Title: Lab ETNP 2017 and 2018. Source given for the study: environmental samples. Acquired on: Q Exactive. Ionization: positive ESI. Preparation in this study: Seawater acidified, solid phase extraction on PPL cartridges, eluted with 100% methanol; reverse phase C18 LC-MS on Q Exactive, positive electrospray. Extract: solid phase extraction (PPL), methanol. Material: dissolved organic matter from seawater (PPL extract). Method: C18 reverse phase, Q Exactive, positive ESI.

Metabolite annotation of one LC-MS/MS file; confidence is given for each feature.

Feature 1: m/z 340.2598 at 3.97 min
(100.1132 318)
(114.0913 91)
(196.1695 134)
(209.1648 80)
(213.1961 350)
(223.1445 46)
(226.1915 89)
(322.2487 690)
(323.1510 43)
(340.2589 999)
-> Ion C18H34N3O3+, likely [M+H]+ of C18H33N3O3; structure open. Likely class: Lactams.
Peaks:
m/z 340.2589 C18H34N3O3+ (precursor)
m/z 322.2487 C18H32N3O2+ loss of H2O
m/z 226.1915 C12H24N3O+
m/z 223.1445 C12H19N2O2+
m/z 213.1961 C12H25N2O+
m/z 209.1648 C12H21N2O+
m/z 196.1695 C12H22NO+
m/z 114.0913 C6H12NO+
Ranked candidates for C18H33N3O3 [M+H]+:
O=C1CCCCCNC(=O)CCCCC(=O)NCCCCCCN1 (in silico) (0.17)
O=C1CCCCCNC(=O)CCCCCNC(=O)CCCCCN1 (0.12)
not listed (0.71)

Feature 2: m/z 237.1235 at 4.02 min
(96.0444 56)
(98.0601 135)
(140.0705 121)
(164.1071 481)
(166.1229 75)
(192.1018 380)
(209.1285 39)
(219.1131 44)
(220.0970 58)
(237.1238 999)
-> The ion is C12H17N2O3+.
Peaks:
m/z 237.1238 C12H17N2O3+ (precursor)
m/z 220.0970 C12H14NO3+ loss of NH3
m/z 219.1131 C12H15N2O2+ loss of H2O
m/z 209.1285 C11H17N2O2+ loss of CO
m/z 192.1018 C11H14NO2+ loss of CH3NO
m/z 166.1229 C10H16NO+ loss of C2HNO2
m/z 164.1071 C10H14NO+ loss of C2H3NO2
m/z 140.0705 C7H10NO2+ loss of C5H7NO
m/z 98.0601 C5H8NO+
m/z 96.0444 C5H6NO+

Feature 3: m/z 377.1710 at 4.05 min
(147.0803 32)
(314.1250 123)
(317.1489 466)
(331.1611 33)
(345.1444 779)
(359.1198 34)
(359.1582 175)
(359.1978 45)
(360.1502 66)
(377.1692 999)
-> Ion C19H25N2O6+, likely [M+H]+ of C19H24N2O6; structure open.
Peaks:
m/z 377.1692 C19H25N2O6+ (precursor)
m/z 345.1444 C18H21N2O5+ loss of CH4O
m/z 317.1489 C17H21N2O4+ loss of C2H4O2
m/z 147.0803 C10H11O+

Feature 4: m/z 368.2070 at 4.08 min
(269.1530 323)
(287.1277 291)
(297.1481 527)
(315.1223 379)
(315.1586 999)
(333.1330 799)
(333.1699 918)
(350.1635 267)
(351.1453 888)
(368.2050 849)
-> Ion C19H30NO6+, likely [M+NH4]+ of C19H26O6; structure open.
Peaks:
m/z 368.2050 C19H30NO6+ (precursor)
m/z 333.1699 C19H25O5+ loss of H2O + NH3
m/z 315.1586 C19H23O4+ loss of 2 H2O + NH3
m/z 297.1481 C19H21O3+ loss of H9NO3
m/z 287.1277 C17H19O4+ loss of C2H11NO2
m/z 269.1530 C18H21O2+ loss of CH9NO4

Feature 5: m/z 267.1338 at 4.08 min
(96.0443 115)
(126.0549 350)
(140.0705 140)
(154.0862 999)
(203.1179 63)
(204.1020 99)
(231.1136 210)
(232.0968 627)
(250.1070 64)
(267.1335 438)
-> The ion is C13H19N2O4+.
Peaks:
m/z 267.1335 C13H19N2O4+ (precursor)
m/z 250.1070 C13H16NO4+ loss of NH3
m/z 232.0968 C13H14NO3+ loss of H2O + NH3
m/z 231.1136 C13H15N2O2+ loss of 2 H2O
m/z 204.1020 C12H14NO2+ loss of CH5NO2
m/z 203.1179 C12H15N2O+ loss of CH2O2 + H2O
m/z 154.0862 C8H12NO2+
m/z 140.0705 C7H10NO2+
m/z 126.0549 C6H8NO2+
m/z 96.0443 C5H6NO+

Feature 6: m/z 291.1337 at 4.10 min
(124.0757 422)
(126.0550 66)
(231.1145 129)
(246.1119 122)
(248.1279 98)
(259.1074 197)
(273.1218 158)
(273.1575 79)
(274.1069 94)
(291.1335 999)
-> The ion is C15H19N2O4+.
Peaks:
m/z 291.1335 C15H19N2O4+ (precursor)
m/z 274.1069 C15H16NO4+ loss of NH3
m/z 259.1074 C14H15N2O3+ loss of CH4O
m/z 248.1279 C14H18NO3+ loss of HNCO
m/z 246.1119 C14H16NO3+ loss of CH3NO
m/z 126.0550 C6H8NO2+
m/z 124.0757 C7H10NO+

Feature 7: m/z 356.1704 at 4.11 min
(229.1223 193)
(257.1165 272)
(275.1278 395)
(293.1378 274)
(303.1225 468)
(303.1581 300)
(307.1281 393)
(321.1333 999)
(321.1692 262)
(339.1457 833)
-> Ion C17H26NO7+, likely [M+NH4]+ of C17H22O7; structure open.
Peaks:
m/z 321.1333 C17H21O6+ loss of H2O + NH3
m/z 303.1225 C17H19O5+ loss of 2 H2O + NH3
m/z 293.1378 C16H21O5+ loss of CH5NO2
m/z 275.1278 C16H19O4+ loss of CH7NO3
m/z 257.1165 C16H17O3+ loss of CH9NO4
m/z 229.1223 C15H17O2+

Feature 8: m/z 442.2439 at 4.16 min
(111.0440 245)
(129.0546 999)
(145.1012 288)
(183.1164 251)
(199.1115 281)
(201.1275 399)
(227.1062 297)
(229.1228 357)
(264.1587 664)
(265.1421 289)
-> The ion is C22H36NO8+.
Peaks:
m/z 264.1587 C15H22NO3+
m/z 229.1228 C15H17O2+
m/z 227.1062 C15H15O2+
m/z 201.1275 C14H17O+
m/z 199.1115 C14H15O+
m/z 183.1164 C14H15+
m/z 145.1012 C11H13+
m/z 129.0546 C6H9O3+
m/z 111.0440 C6H7O2+

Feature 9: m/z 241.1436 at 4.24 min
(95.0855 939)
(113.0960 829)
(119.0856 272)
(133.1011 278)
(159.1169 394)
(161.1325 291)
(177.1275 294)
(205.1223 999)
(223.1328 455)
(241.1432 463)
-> Ion C13H21O4+, likely [M+H]+ of C13H20O4; structure open.
Peaks:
m/z 241.1432 C13H21O4+ (precursor)
m/z 223.1328 C13H19O3+ loss of H2O
m/z 205.1223 C13H17O2+ loss of 2 H2O
m/z 177.1275 C12H17O+ loss of CH2O2 + H2O
m/z 161.1325 C12H17+ loss of CH4O4
m/z 159.1169 C12H15+ loss of CH6O4
m/z 133.1011 C10H13+
m/z 119.0856 C9H11+
m/z 113.0960 C7H13O+
m/z 95.0855 C7H11+

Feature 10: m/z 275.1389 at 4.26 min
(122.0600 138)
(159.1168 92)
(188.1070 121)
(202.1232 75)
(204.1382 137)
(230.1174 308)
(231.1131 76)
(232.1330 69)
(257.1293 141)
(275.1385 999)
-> Tentative composition C15H19N2O3+.
Peaks:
m/z 275.1385 C15H19N2O3+ (precursor)
m/z 257.1293 C15H17N2O2+ loss of H2O
m/z 232.1330 C14H18NO2+ loss of HNCO
m/z 231.1131 C13H15N2O2+ loss of C2H4O
m/z 230.1174 C14H16NO2+ loss of CH3NO
m/z 204.1382 C13H18NO+ loss of C2HNO2
m/z 202.1232 C13H16NO+ loss of C2H3NO2
m/z 188.1070 C12H14NO+ loss of C3H5NO2
m/z 159.1168 C12H15+
m/z 122.0600 C7H8NO+

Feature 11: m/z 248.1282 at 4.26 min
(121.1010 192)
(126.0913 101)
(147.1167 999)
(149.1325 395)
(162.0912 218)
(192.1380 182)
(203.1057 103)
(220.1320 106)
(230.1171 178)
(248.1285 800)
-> The ion is C14H18NO3+.
Peaks:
m/z 248.1285 C14H18NO3+ (precursor)
m/z 230.1171 C14H16NO2+ loss of H2O
m/z 203.1057 C13H15O2+ loss of CH3NO
m/z 192.1380 C12H18NO+ loss of C2O2
m/z 162.0912 C10H12NO+ loss of C4H6O2
m/z 149.1325 C11H17+ loss of C3HNO3
m/z 147.1167 C11H15+
m/z 126.0913 C7H12NO+
m/z 121.1010 C9H13+

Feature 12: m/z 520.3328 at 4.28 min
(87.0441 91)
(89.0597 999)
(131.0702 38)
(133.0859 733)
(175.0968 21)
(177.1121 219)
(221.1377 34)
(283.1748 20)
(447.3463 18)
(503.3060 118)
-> Neutral formula C22H46O12 ([M+NH4]+); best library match undecaethylene glycol, SMILES OCCOCCOCCOCCOCCOCCOCCOCCOCCOCCOCCO.
Peaks:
m/z 503.3060 C22H47O12+ loss of NH3
m/z 221.1377 C10H21O5+ from *CCOCCOCCOCCOCCO
m/z 177.1121 C8H17O4+ from *CCOCCOCCOCCO
m/z 175.0968 C8H15O4+
m/z 133.0859 C6H13O3+ from *CCOCCOCCO
m/z 131.0702 C6H11O3+
m/z 89.0597 C4H9O2+ from *CCOCCO
m/z 87.0441 C4H7O2+

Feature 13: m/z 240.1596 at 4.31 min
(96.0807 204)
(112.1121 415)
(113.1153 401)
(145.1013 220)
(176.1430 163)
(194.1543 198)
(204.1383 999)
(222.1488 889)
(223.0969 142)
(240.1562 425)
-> The ion is C13H22NO3+.
Peaks:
m/z 222.1488 C13H20NO2+ loss of H2O
m/z 204.1383 C13H18NO+ loss of 2 H2O
m/z 194.1543 C12H20NO+ loss of CH2O2
m/z 176.1430 C12H18N+ loss of CH2O2 + H2O
m/z 145.1013 C11H13+ loss of C2H9NO3
m/z 112.1121 C7H14N+
m/z 96.0807 C6H10N+

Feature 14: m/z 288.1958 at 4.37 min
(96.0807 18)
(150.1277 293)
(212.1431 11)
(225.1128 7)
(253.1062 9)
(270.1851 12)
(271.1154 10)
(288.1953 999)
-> The ion is C18H26NO2+.
Peaks:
m/z 288.1953 C18H26NO2+ (precursor)
m/z 270.1851 C18H24NO+ loss of H2O
m/z 150.1277 C10H16N+
m/z 96.0807 C6H10N+

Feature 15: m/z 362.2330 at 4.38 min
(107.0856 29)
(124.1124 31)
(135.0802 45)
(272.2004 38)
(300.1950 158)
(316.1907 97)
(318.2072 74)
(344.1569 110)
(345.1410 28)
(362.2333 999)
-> The ion is C21H32NO4+.
Peaks:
m/z 362.2333 C21H32NO4+ (precursor)
m/z 318.2072 C19H28NO3+ loss of C2H4O
m/z 316.1907 C19H26NO3+ loss of C2H6O
m/z 300.1950 C19H26NO2+ loss of C2H6O2
m/z 272.2004 C18H26NO+ loss of C3H6O3
m/z 135.0802 C9H11O+
m/z 124.1124 C8H14N+
m/z 107.0856 C8H11+
Ranked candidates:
Formebolone, CC12C=C(C=O)C(=O)C=C1CCC1C2C(O)CC2(C)C1CCC2(C)O as [M+NH4]+ (0.09)
CN1C(=O)CC2C3CC=C4CC5(CCC4(C)C3C(O)CC21C)OCCO5 as [M+H]+ (0.03)
not listed (0.88)

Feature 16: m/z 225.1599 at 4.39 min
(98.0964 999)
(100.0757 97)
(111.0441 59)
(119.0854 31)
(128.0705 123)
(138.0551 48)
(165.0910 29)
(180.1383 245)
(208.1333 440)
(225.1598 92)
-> The ion is C12H21N2O2+.
Peaks:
m/z 225.1598 C12H21N2O2+ (precursor)
m/z 208.1333 C12H18NO2+ loss of NH3
m/z 180.1383 C11H18NO+ loss of CH3NO
m/z 138.0551 C7H8NO2+ loss of C5H13N
m/z 128.0705 C6H10NO2+ loss of C6H11N
m/z 111.0441 C6H7O2+
m/z 100.0757 C5H10NO+
m/z 98.0964 C6H12N+

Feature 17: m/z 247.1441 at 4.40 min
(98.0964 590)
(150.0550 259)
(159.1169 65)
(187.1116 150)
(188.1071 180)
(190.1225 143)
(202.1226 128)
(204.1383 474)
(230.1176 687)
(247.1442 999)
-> The ion is C14H19N2O2+.
Peaks:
m/z 247.1442 C14H19N2O2+ (precursor)
m/z 230.1176 C14H16NO2+ loss of NH3
m/z 204.1383 C13H18NO+ loss of HNCO
m/z 202.1226 C13H16NO+ loss of CH3NO
m/z 190.1225 C12H16NO+ loss of C2H3NO
m/z 188.1071 C12H14NO+ loss of C2H5NO
m/z 187.1116 C13H15O+ loss of CH4N2O
m/z 159.1169 C12H15+ loss of C2H4N2O2
m/z 150.0550 C8H8NO2+ loss of C6H11N
m/z 98.0964 C6H12N+

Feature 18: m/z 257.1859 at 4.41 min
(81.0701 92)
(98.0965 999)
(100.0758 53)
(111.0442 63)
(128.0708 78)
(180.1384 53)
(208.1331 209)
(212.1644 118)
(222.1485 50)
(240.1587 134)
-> Ion C13H25N2O3+, likely [M+H]+ of C13H24N2O3; structure open.
Peaks:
m/z 240.1587 C13H22NO3+ loss of NH3
m/z 222.1485 C13H20NO2+ loss of H2O + NH3
m/z 212.1644 C12H22NO2+ loss of CH3NO
m/z 208.1331 C12H18NO2+ loss of CH7NO
m/z 180.1384 C11H18NO+ loss of C2H7NO2
m/z 128.0708 C6H10NO2+
m/z 111.0442 C6H7O2+
m/z 100.0758 C5H10NO+
m/z 98.0965 C6H12N+
m/z 81.0701 C6H9+

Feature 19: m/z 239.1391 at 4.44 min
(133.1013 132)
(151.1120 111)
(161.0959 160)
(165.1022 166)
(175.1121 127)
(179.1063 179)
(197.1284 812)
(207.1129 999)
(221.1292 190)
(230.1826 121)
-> Ion C12H19N2O3+, likely [M+H]+ of C12H18N2O3; structure open.
Peaks:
m/z 221.1292 C12H17N2O2+ loss of H2O
m/z 207.1129 C11H15N2O2+ loss of CH4O
m/z 197.1284 C10H17N2O2+ loss of C2H2O
m/z 179.1063 C11H15O2+ loss of CH4N2O
m/z 165.1022 C9H13N2O+ loss of C3H6O2
m/z 161.0959 C11H13O+ loss of CH6N2O2
m/z 151.1120 C10H15O+ loss of C2H4N2O2
m/z 133.1013 C10H13+

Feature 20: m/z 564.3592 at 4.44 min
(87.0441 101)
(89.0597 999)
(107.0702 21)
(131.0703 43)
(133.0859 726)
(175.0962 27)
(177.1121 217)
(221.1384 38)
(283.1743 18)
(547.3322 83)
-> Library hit: dodecaethylene glycol; C24H50O13; [M+NH4]+; OCCOCCOCCOCCOCCOCCOCCOCCOCCOCCOCCOCCO. Belongs to Organic oxygen compounds > Organooxygen compounds.
Peaks:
m/z 547.3322 C24H51O13+ loss of NH3
m/z 221.1384 C10H21O5+ from *CCOCCOCCOCCOCCO
m/z 177.1121 C8H17O4+ from *CCOCCOCCOCCO
m/z 175.0962 C8H15O4+
m/z 133.0859 C6H13O3+ from *CCOCCOCCO
m/z 131.0703 C6H11O3+
m/z 89.0597 C4H9O2+ from *CCOCCO
m/z 87.0441 C4H7O2+
